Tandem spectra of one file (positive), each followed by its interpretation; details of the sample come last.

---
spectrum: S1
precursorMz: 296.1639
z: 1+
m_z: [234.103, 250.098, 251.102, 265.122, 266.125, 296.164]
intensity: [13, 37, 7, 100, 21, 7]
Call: Ion formula C19H22NO2+; adduct and structure open. Likely class: Aporphines. It comes off at 67 s.
Assigned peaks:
m/z 234.103 C17H14O+•
m/z 250.098 C17H14O2+•
m/z 265.122 C18H17O2+
m/z 296.164 precursor

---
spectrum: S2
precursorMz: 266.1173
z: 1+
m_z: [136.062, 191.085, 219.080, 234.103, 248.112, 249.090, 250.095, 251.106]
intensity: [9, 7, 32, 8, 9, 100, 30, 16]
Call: Ion formula C17H16NO2+; adduct and structure open. Likely class: Aporphines. It comes off at 90 s.
Assigned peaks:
m/z 191.085 C15H11+
m/z 219.080 C16H11O+
m/z 249.090 C17H13O2+

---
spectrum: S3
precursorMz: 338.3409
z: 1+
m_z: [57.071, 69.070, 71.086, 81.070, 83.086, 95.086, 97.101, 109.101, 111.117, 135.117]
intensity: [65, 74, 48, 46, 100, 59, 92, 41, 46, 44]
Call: Ion formula C22H44NO+; adduct and structure open. Likely class: Fatty Acyls. Possibly formed in the source. It comes off at 23 s.
Assigned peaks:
m/z 57.071 C4H9+
m/z 69.070 C5H9+
m/z 71.086 C5H11+
m/z 81.070 C6H9+
m/z 83.086 C6H11+
m/z 95.086 C7H11+
m/z 97.101 C7H13+
m/z 109.101 C8H13+
m/z 111.117 C8H15+
m/z 135.117 C10H15+

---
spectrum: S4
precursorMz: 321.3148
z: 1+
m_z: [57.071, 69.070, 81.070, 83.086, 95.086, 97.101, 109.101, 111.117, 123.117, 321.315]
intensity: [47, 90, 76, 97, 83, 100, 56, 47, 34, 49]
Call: Ion formula C22H41O+; adduct and structure open. Likely class: Fatty Acyls. It comes off at 31 s.
Assigned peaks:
m/z 57.071 C4H9+
m/z 69.070 C5H9+
m/z 81.070 C6H9+
m/z 83.086 C6H11+
m/z 95.086 C7H11+
m/z 97.101 C7H13+
m/z 109.101 C8H13+
m/z 111.117 C8H15+
m/z 123.117 C9H15+
m/z 321.315 precursor

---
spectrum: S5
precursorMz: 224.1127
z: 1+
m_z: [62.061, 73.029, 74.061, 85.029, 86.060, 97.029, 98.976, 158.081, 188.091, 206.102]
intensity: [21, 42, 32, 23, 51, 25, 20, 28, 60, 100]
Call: Ion C8H18NO6+, likely [M+H]+ of C8H17NO6; structure open. Likely class: Organooxygen compounds. It comes off at 65 s.
Assigned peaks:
m/z 62.061 C2H8NO+
m/z 73.029 C3H5O2+
m/z 74.061 C3H8NO+
m/z 85.029 C4H5O2+
m/z 86.060 C4H8NO+
m/z 97.029 C5H5O2+
m/z 158.081 C7H12NO3+
m/z 188.091 C8H14NO4+
m/z 206.102 C8H16NO5+
Ranked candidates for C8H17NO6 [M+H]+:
3-(2-aminoethoxy)-6-(hydroxymethyl)oxane-2,4,5-triol, NCCOC1C(O)OC(CO)C(O)C1O (7%)
OCCNCC1(O)OCC(O)C(O)C1O (in silico) (3%)
not listed (90%)

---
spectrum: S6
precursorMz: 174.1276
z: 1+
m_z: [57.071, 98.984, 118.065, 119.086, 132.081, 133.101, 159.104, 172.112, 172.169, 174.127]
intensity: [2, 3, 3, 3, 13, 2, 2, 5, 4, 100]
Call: Ion C12H16N+, likely [M+H]+ of C12H15N; structure open. It comes off at 4 s.
Assigned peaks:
m/z 57.071 C4H9+
m/z 118.065 C8H8N+
m/z 119.086 C9H11+
m/z 132.081 C9H10N+
m/z 133.101 C10H13+
m/z 159.104 C11H13N+•
m/z 174.127 precursor
Ranked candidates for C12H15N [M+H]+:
2,2,4-Trimethyl-1,2-dihydroquinoline, CC1=CC(C)(C)Nc2ccccc21 (10%)
not listed (90%)

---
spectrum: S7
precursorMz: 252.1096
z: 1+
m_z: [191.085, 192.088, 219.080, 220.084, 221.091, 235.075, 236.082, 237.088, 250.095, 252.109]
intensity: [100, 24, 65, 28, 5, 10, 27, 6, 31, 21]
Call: Unassigned. It comes off at 84 s.

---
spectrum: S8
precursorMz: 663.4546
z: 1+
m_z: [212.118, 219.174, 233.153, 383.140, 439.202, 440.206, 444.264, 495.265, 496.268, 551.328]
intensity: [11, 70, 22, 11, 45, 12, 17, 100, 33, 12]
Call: Ion formula C42H64O4P+; adduct and structure open. It comes off at 14 s.
Assigned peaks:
m/z 219.174 C15H23O+
m/z 495.265 C30H40O4P+
m/z 551.328 C34H48O4P+

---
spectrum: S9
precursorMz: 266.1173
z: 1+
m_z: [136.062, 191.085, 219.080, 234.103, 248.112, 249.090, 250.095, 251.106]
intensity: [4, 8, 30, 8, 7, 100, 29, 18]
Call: Ion formula C17H16NO2+; adduct and structure open. Likely class: Aporphines. It comes off at 79 s.
Assigned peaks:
m/z 191.085 C15H11+
m/z 219.080 C16H11O+
m/z 249.090 C17H13O2+

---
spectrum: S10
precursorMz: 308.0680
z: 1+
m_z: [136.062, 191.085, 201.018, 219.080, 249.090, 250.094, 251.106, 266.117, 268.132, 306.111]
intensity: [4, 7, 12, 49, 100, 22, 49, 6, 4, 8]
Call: No annotation. It comes off at 81 s.

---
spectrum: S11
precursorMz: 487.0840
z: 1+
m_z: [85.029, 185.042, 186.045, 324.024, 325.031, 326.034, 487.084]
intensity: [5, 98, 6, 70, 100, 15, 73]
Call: C21H20O12, seen as [M+Na]+. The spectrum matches Hyperoside, O=c1c(OC2OC(CO)C(O)C(O)C2O)c(-c2ccc(O)c(O)c2)oc2cc(O)cc(O)c12 (MSI level 2). The isomer Isoquercitroside (O=c1c(OC2OC(C(O)CO)C(O)C2O)c(-c2ccc(O)c(O)c2)oc2cc(O)cc(O)c12) fits about as well. Compound class: Phenylpropanoids and polyketides > Flavonoids. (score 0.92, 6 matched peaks). It comes off at 67 s.
Assigned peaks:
m/z 185.042 C6H10NaO5+
m/z 324.024 C15H9NaO7+•
m/z 487.084 precursor

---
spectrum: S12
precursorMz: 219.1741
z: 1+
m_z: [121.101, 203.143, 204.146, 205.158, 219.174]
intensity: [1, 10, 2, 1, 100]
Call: Ion formula C15H23O+; adduct and structure open. Possibly formed in the source. It comes off at 33 s.
Assigned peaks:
m/z 121.101 C9H13+
m/z 203.143 C14H19O+
m/z 205.158 C14H21O+
m/z 219.174 precursor

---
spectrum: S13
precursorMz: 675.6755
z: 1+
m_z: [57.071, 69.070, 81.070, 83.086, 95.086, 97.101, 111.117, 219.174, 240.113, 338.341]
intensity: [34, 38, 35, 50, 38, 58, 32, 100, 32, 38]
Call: Ion formula C44H87N2O2+; adduct and structure open. It comes off at 14 s.
Assigned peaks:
m/z 57.071 C4H9+
m/z 69.070 C5H9+
m/z 81.070 C6H9+
m/z 83.086 C6H11+
m/z 95.086 C7H11+
m/z 97.101 C7H13+
m/z 111.117 C8H15+
m/z 219.174 C15H23O+

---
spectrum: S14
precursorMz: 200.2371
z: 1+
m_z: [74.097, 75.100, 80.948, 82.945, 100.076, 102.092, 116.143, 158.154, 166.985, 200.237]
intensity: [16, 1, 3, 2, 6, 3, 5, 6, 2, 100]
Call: Ion formula C13H30N+; adduct and structure open. Likely class: Organonitrogen compounds. It comes off at 5 s.
Assigned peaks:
m/z 74.097 C4H12N+
m/z 116.143 C7H18N+
m/z 200.237 precursor

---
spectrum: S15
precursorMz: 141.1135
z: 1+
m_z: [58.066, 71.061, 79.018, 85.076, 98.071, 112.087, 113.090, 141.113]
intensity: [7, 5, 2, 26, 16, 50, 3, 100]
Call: Methenamine, C6H12N4, [M+H]+, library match (level 2). SMILES C1N2CN3CN1CN(C2)C3. Compound class: Organoheterocyclic compounds > Triazinanes. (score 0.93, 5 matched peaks). It comes off at 39 s.
Assigned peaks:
m/z 58.066 C3H8N+
m/z 71.061 C3H7N2+
m/z 85.076 C4H9N2+
m/z 98.071 C4H8N3+
m/z 112.087 C5H10N3+
m/z 141.113 precursor

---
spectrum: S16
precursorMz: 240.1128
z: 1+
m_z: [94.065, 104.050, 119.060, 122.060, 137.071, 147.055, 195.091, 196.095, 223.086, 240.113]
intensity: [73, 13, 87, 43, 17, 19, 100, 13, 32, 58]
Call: Ion formula C14H14N3O+; adduct and structure open. It comes off at 12 s.
Assigned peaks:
m/z 94.065 C6H8N+
m/z 104.050 C7H6N+
m/z 119.060 C7H7N2+
m/z 122.060 C7H8NO+
m/z 137.071 C7H9N2O+
m/z 147.055 C8H7N2O+
m/z 195.091 C13H11N2+
m/z 223.086 C14H11N2O+
m/z 240.113 precursor

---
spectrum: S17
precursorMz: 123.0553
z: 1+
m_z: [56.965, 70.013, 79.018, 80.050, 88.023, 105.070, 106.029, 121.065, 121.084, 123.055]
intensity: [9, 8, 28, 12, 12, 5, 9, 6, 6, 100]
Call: Nicotinamide, NC(=O)c1cccnc1; C6H6N2O, [M+H]+. No standard was run. Likely class: Pyridines and derivatives. It comes off at 89 s.
Assigned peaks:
m/z 79.018 C5H3O+
m/z 80.050 C5H6N+
m/z 106.029 C6H4NO+
m/z 123.055 precursor
Ranked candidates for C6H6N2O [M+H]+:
Nicotinamide, NC(=O)c1cccnc1 (90%)
not listed (10%)

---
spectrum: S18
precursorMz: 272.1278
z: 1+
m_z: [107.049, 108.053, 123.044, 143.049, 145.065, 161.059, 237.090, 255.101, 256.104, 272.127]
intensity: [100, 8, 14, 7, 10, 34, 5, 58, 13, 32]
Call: Putatively Higenamine (C16H17NO3, [M+H]+): Oc1ccc(CC2NCCc3cc(O)c(O)cc32)cc1 Regioisomers cannot be ruled out by MS2. Class: Organoheterocyclic compounds / Isoquinolines and derivatives. It comes off at 68 s.
Assigned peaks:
m/z 107.049 C7H7O+ hydroxybenzyl
m/z 123.044 C7H7O2+
m/z 143.049 C10H7O+
m/z 145.065 C10H9O+
m/z 161.059 C10H9O2+
m/z 272.127 precursor

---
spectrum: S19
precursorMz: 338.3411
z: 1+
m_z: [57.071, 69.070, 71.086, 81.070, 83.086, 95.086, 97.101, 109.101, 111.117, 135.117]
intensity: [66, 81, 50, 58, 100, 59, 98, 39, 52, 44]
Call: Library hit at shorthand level: FA 22:1 amide | C22H43NO | [M+H]+. Belongs to fatty acid amide. It comes off at 13 s.
Assigned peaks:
m/z 57.071 C4H9+
m/z 69.070 C5H9+
m/z 71.086 C5H11+
m/z 81.070 C6H9+
m/z 83.086 C6H11+
m/z 95.086 C7H11+
m/z 97.101 C7H13+
m/z 109.101 C8H13+
m/z 111.117 C8H15+
m/z 135.117 C10H15+

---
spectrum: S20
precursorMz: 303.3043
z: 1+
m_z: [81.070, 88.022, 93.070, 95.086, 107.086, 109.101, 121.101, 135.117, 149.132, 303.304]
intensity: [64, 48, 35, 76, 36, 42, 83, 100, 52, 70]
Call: Ion formula C22H39+; adduct and structure open. It comes off at 14 s.
Assigned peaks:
m/z 81.070 C6H9+
m/z 93.070 C7H9+
m/z 95.086 C7H11+
m/z 107.086 C8H11+
m/z 109.101 C8H13+
m/z 121.101 C9H13+
m/z 135.117 C10H15+
m/z 149.132 C11H17+
m/z 303.304 precursor
Ranked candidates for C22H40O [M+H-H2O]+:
2-ethyl-3-[(2Z,5Z)-octadeca-2,5-dienyl]oxirane, CCCCCCCCCCCCC=CCC=CCC1OC1CC (5%)
CCC=CCC=CCC=CC(O)CCCCCCCCCCC (in silico) (3%)
2-dodecyl-3-[(2Z,5Z)-octa-2,5-dienyl]oxirane, CCC=CCC=CCC1OC1CCCCCCCCCCCC (3%)
not listed (89%)

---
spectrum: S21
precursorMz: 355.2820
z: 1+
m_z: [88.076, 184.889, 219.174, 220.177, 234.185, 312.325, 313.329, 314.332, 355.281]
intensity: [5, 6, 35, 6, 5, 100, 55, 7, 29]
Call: Not annotated. It comes off at 24 s.

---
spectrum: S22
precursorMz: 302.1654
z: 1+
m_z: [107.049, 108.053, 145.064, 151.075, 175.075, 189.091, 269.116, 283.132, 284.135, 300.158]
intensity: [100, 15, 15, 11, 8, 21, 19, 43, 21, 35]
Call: Unknown. It comes off at 80 s.

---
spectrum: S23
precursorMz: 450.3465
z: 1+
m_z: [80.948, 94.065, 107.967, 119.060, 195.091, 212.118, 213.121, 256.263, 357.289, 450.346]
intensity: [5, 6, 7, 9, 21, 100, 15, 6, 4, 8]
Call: Ion C29H44N3O+, likely [M+H]+ of C29H43N3O; structure open. It comes off at 26 s.
Assigned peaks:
m/z 94.065 C6H8N+
m/z 119.060 C7H7N2+
m/z 195.091 C13H11N2+
m/z 212.118 C13H14N3+
m/z 256.263 C16H34NO+
m/z 357.289 C23H37N2O+
m/z 450.346 precursor
Ranked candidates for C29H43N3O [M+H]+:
CCCCCCCCCCCCCCCC(=O)NC(=Nc1ccccc1)Nc1ccccc1 (in silico) (22%)
not listed (78%)

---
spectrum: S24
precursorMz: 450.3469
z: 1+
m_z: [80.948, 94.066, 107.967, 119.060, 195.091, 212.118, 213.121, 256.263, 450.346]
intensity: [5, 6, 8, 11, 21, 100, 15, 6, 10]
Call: Ion C29H44N3O+, likely [M+H]+ of C29H43N3O; structure open. It comes off at 15 s.
Assigned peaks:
m/z 94.066 C6H8N+
m/z 119.060 C7H7N2+
m/z 195.091 C13H11N2+
m/z 212.118 C13H14N3+
m/z 256.263 C16H34NO+
m/z 450.346 precursor
Ranked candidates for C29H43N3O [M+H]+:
CCCCCCCCCCCCCCCC(=O)NC(=Nc1ccccc1)Nc1ccccc1 (in silico) (22%)
not listed (78%)

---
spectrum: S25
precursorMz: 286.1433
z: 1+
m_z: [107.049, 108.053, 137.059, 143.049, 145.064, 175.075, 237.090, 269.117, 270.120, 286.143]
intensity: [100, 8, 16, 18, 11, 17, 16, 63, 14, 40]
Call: Putatively Coclaurine (C17H19NO3, [M+H]+): COc1cc2c(cc1O)C(Cc1ccc(O)cc1)NCC2 Stereochemistry is not determined. Class: Organoheterocyclic compounds > Isoquinolines and derivatives. It comes off at 67 s.
Assigned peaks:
m/z 107.049 C7H7O+ hydroxybenzyl
m/z 137.059 C8H9O2+
m/z 143.049 C10H7O+
m/z 145.064 C10H9O+
m/z 175.075 C11H11O2+
m/z 237.090 C16H13O2+
m/z 286.143 precursor

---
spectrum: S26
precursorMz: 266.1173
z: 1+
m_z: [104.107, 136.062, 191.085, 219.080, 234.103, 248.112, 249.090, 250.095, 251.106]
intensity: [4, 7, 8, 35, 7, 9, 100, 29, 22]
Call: Ion formula C17H16NO2+; adduct and structure open. Likely class: Aporphines. It comes off at 68 s.
Assigned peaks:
m/z 191.085 C15H11+
m/z 219.080 C16H11O+
m/z 249.090 C17H13O2+

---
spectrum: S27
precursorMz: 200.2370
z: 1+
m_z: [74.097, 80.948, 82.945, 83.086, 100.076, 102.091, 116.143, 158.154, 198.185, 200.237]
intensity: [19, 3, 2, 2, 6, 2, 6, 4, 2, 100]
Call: Ion formula C13H30N+; adduct and structure open. Likely class: Organonitrogen compounds. It comes off at 15 s.
Assigned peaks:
m/z 74.097 C4H12N+
m/z 83.086 C6H11+
m/z 116.143 C7H18N+
m/z 200.237 precursor

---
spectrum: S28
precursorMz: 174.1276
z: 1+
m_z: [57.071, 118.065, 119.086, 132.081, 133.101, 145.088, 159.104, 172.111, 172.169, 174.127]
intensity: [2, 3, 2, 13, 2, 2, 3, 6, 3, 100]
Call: Ion C12H16N+, likely [M+H]+ of C12H15N; structure open. It comes off at 26 s.
Assigned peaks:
m/z 57.071 C4H9+
m/z 118.065 C8H8N+
m/z 119.086 C9H11+
m/z 132.081 C9H10N+
m/z 133.101 C10H13+
m/z 145.088 C10H11N+•
m/z 159.104 C11H13N+•
m/z 174.127 precursor
Ranked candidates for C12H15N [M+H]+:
2,2,4-Trimethyl-1,2-dihydroquinoline, CC1=CC(C)(C)Nc2ccccc21 (10%)
not listed (90%)

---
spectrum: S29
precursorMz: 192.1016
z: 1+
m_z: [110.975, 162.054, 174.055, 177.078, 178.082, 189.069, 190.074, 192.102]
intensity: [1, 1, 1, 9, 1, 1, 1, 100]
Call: Ion formula C11H14NO2+; adduct and structure open. It comes off at 83 s.
Assigned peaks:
m/z 162.054 C9H8NO2+
m/z 177.078 C10H11NO2+•
m/z 192.102 precursor

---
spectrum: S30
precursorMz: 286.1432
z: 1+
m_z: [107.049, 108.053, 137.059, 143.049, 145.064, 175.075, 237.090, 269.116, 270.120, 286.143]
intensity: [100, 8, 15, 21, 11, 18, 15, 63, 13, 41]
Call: Level 2: Coclaurine | C17H19NO3 | [M+H]+ | COc1cc2c(cc1O)C(Cc1ccc(O)cc1)NCC2. Class: Isoquinolines and derivatives. It comes off at 89 s.
Assigned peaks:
m/z 107.049 C7H7O+ hydroxybenzyl
m/z 137.059 C8H9O2+
m/z 143.049 C10H7O+
m/z 145.064 C10H9O+
m/z 175.075 C11H11O2+
m/z 286.143 precursor

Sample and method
Species: Nelumbo nucifera
Acquired on: Q Exactive
Study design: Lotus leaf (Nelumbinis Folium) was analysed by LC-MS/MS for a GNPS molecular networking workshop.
Method: Q Exactive
Material: leaf
Study: Workshop molecular network
Tags: Lotus leaf (Nelumbinis Folium), GNPS
